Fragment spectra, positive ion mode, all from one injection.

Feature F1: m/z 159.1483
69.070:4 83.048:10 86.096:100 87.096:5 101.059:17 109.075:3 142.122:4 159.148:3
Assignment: C8H19N2O+; most likely C8H18N2O as [M+H]+. No structure assigned. Confidence 0.96. RT 0.2 min.

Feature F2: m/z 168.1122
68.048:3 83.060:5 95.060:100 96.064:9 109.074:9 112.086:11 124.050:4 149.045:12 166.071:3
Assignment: C8H14N3O+; most likely C8H13N3O as [M+H]+. No structure assigned. Confidence 0.98. RT 0.3 min.

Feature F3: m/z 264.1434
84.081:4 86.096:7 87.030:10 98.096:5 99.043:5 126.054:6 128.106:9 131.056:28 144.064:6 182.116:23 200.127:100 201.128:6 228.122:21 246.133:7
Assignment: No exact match. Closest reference: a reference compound, CC(C)(C)C(N)C(=O)OCC(=O)C(O)C(O)C(O)CO ([M+H]+ 294.1547), shifted by -30.0106 (-CH2O). (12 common, 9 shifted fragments) Formula C11H21NO6, [M+H]+. Treat the relationship as a lead only. RT 0.4 min.

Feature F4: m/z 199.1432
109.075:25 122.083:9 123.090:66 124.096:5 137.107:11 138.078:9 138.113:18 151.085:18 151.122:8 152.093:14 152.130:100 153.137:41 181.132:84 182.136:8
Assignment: Composition C10H19N2O2+; not identified further. Class: Azoles. Confidence 0.96. RT 0.4 min.

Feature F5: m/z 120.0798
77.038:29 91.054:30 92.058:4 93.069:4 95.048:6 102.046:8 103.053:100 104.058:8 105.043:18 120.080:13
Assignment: Composition C8H10N+; not identified further. Confidence 1.00. RT 0.4 min.

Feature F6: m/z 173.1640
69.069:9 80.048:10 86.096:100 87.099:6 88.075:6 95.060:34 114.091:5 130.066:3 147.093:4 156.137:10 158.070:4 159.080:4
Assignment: C9H21N2O+; most likely C9H20N2O as [M+H]+. No structure assigned. Confidence 0.92. RT 0.5 min.

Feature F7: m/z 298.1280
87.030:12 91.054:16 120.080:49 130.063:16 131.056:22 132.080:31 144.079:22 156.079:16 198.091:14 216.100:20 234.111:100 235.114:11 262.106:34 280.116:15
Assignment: C14H20NO6+; most likely C14H19NO6 as [M+H]+. No structure assigned. Class: Carboxylic acids and derivatives. Confidence 0.98. RT 0.5 min.
Possible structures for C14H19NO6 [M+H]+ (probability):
  0.28 O=C(O)C(Cc1ccccc1)NCC1(O)OCC(O)C1O
  0.05 O=CC(NC(Cc1ccccc1)C(=O)O)C(O)C(O)CO (in silico)
  0.03 O=C(O)C(Cc1ccccc1)N=CC(O)C(O)C(O)CO (in silico)
  0.64 other

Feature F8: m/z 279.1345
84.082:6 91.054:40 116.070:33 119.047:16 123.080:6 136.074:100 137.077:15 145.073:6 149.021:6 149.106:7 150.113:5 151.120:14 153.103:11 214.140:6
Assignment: Level 3: C14H18N2O4 | [M+H]+ | tyrosyl-proline or isomer | NC(Cc1ccc(O)cc1)C(=O)N1CCCC1C(=O)O. Class: Carboxylic acids and derivatives. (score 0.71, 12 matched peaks). RT 0.6 min.

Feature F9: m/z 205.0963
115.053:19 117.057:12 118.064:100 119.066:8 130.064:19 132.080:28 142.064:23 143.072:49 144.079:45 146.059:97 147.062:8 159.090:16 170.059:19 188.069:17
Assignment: Putatively Tryptophan (C11H12N2O2, [M+H]+): NC(Cc1c[nH]c2ccccc12)C(=O)O. Belongs to Organoheterocyclic compounds > Indoles and derivatives. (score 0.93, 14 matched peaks). RT 0.8 min.

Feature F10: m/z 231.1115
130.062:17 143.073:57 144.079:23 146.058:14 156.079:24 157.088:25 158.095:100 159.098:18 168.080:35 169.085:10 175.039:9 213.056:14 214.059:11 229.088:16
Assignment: Tentative: Tetrahydroharman-3-carboxylic acid (C13H14N2O2, [M+H]+), c1ccc2c3c([nH]c2c1)C(C)NC(C(=O)O)C3, or a close isomer. Class: Alkaloids and derivatives / Harmala alkaloids. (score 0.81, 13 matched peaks). RT 1.6 min.

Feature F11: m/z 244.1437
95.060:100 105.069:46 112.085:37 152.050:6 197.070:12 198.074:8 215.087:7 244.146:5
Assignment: C14H18N3O+; most likely C14H17N3O as [M+H]+. No structure assigned. Class: Fatty Acyls. Confidence 0.96. RT 2.1 min.

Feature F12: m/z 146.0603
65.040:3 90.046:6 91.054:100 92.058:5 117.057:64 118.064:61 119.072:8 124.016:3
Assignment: Composition C9H8NO+; not identified further. Class: Indoles and derivatives. Confidence 0.91. RT 3.1 min.

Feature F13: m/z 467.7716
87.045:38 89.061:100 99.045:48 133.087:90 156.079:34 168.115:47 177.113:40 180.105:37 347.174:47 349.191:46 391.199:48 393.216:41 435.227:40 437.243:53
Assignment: Not annotated. RT 3.7 min.

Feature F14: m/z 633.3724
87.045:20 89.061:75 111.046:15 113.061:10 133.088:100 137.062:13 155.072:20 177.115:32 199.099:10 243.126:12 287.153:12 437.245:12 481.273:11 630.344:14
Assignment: No confident match or formula. RT 3.9 min.

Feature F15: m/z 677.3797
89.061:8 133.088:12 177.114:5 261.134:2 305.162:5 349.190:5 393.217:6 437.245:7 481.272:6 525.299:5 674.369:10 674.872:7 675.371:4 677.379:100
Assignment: No confident match or formula. RT 3.9 min.

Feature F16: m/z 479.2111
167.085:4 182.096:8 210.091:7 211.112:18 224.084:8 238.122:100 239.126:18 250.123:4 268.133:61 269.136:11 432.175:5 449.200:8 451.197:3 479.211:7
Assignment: C28H32ClN2O3+; most likely C28H31ClN2O3 as [M+H]+. No structure assigned. Class: Benzene and substituted derivatives. Confidence 0.99. RT 4.4 min.

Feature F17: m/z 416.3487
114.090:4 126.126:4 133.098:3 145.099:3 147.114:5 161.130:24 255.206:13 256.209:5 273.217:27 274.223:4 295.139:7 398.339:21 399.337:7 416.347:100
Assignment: C27H45NO2, [M+H]+: Tomatidine or an isomer (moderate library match). C12(C)CCC3C(CCC4CC(O)CCC43C)C1CC1OC3(CCC(C)CN3)C(C)C12. Class: Steroids and steroid derivatives. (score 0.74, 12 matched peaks). RT 5.0 min.

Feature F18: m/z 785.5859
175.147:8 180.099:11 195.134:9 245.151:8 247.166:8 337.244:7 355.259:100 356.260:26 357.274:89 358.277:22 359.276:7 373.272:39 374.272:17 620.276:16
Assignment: Composition C48H81O8+; not identified further. Class: Steroids and steroid derivatives. Confidence 1.00. RT 5.3 min.
Possible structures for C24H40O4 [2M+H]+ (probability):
  0.30 Deoxycholic acid, CC(CCC(=O)O)C1CCC2C3CCC4CC(O)CCC4(C)C3CC(O)C12C
  0.13 ChenoDeoxyCholic acid, CC(CCC(=O)O)C1CCC2C3C(O)CC4CC(O)CCC4(C)C3CCC12C
  0.05 Hyodeoxycholic acid, CC(CCC(=O)O)C1CCC2C3CC(O)C4CC(O)CCC4(C)C3CCC12C
  0.04 CC(CCC(=O)O)C1CCC2C3CCC4CC(O)CCC4(C)C3C(O)CC12C
  0.03 1beta,3alpha-Dihydroxy-5beta-cholan-24-oic Acid, CC(CCC(=O)O)C1CCC2C3CCC4CC(O)CC(O)C4(C)C3CCC12C
  0.45 other

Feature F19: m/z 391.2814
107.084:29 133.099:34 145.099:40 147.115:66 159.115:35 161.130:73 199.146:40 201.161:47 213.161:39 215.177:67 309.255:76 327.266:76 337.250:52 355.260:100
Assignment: 12-Ketolithocholic acid, C24H38O4, [M+H]+, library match (level 2). SMILES CC(CCC(=O)O)C1CCC2C3CCC4CC(O)CCC4(C)C3CC(=O)C12C. Class: Lipids and lipid-like molecules > Steroids and steroid derivatives. RT 5.4 min.

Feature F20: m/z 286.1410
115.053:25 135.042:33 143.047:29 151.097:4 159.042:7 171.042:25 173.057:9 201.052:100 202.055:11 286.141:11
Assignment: Neutral formula C17H19NO3 ([M+H]+); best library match Piperine, SMILES O=C(C=CC=Cc1ccc2c(c1)OCO2)N1CCCCC1. Compound class: Alkaloids and derivatives. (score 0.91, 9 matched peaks). RT 5.5 min.

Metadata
Species: Homo sapiens
Acquired on: maXis
Preparation in this study: Feces extracted in 50% MeOH with sulfamethazine, diluted 10x, C18 reversed-phase UHPLC on a Bruker maXis Impact QTOF.
Sample metadata: method: C18 RP-UHPLC, Bruker maXis Impact; treatment: no buffer; material: feces; extract: 50% methanol; clinical group: HIV infection with opioid and methamphetamine addiction
Data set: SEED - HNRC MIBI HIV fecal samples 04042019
